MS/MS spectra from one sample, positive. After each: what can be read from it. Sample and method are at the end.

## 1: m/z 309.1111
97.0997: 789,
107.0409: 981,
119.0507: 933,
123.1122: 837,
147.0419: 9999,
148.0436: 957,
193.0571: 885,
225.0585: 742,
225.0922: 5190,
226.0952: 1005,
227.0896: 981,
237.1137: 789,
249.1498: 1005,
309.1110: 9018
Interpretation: Likely formula C19H16O4 ([M+H]+, ion C19H17O4+). Retention 297 s.
Candidates for C19H16O4 [M+H]+, with the chance of each: Bisdemethoxycurcumin, O=C(C=Cc1ccc(O)cc1)CC(=O)C=Cc1ccc(O)cc1: 26%; 5-hydroxy-1,7-bis(4-hydroxyphenyl)hepta-1,4,6-trien-3-one, O=C(C=Cc1ccc(O)cc1)C=C(O)C=Cc1ccc(O)cc1: 22%; O=C(C=Cc1ccc(O)cc1)CC(=O)C=Cc1ccccc1O: 4%; 5-hydroxy-1,7-bis(3-hydroxyphenyl)hepta-1,4,6-trien-3-one, O=C(C=Cc1cccc(O)c1)C=C(O)C=Cc1cccc(O)c1: 3%; none of these: 45%
Assigned peaks: 147.0419 C9H7O2+; 309.1110 precursor

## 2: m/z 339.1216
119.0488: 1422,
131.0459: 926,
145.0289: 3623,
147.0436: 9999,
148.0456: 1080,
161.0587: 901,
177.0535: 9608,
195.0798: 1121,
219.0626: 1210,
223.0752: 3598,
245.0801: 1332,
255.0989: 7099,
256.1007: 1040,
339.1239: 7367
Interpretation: [M+H]+, C20H18O5, COc1cc(C=CC(=O)CC(=O)C=Cc2ccc(O)cc2)ccc1O, Demethoxycurcumin [level 2]. Retention 299 s.
Assigned peaks: 119.0488 C8H7O+; 147.0436 C9H7O2+ coumaroyl acylium; 161.0587 C10H9O2+; 177.0535 C10H9O3+ feruloyl acylium; 195.0798 C14H11O+; 219.0626 C12H11O4+; 223.0752 C15H11O2+; 255.0989 C16H15O3+; 339.1239 precursor

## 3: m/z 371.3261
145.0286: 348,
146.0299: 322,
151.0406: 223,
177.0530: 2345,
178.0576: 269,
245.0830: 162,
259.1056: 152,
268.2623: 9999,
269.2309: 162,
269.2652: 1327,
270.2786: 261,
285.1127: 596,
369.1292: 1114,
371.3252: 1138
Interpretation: Composition C21H43N2O3+; not identified further. Retention 317 s.
Assigned peaks: 268.2623 C17H34NO+; 371.3252 precursor

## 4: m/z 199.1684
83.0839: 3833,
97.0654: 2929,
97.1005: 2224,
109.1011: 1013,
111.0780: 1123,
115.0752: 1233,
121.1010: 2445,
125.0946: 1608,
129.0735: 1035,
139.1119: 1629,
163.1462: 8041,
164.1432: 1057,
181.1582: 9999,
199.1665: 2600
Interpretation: Composition C12H23O2+; not identified further. Retention 294 s.
Assigned peaks: 83.0839 C6H11+; 97.0654 C6H9O+; 97.1005 C7H13+; 109.1011 C8H13+; 115.0752 C6H11O2+; 121.1010 C9H13+; 125.0946 C8H13O+; 139.1119 C9H15O+; 163.1462 C12H19+; 181.1582 C12H21O+; 199.1665 precursor

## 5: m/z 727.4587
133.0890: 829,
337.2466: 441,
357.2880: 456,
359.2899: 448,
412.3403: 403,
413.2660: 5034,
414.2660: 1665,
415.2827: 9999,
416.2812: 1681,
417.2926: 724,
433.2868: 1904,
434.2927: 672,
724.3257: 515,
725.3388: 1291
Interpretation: Unknown. Retention 323 s.

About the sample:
Organism: Homo sapiens
MS platform: maXis impact HD
Study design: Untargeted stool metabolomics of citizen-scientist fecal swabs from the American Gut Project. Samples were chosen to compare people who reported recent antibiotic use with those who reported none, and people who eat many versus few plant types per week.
Material: stool (fecal swab)
Extract: 90% ethanol-water
Method: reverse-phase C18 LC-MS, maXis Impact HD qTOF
Study: American Gut Phase 1 - Metabolomics
Keywords: human, stool, fecal, metabolome
Accession: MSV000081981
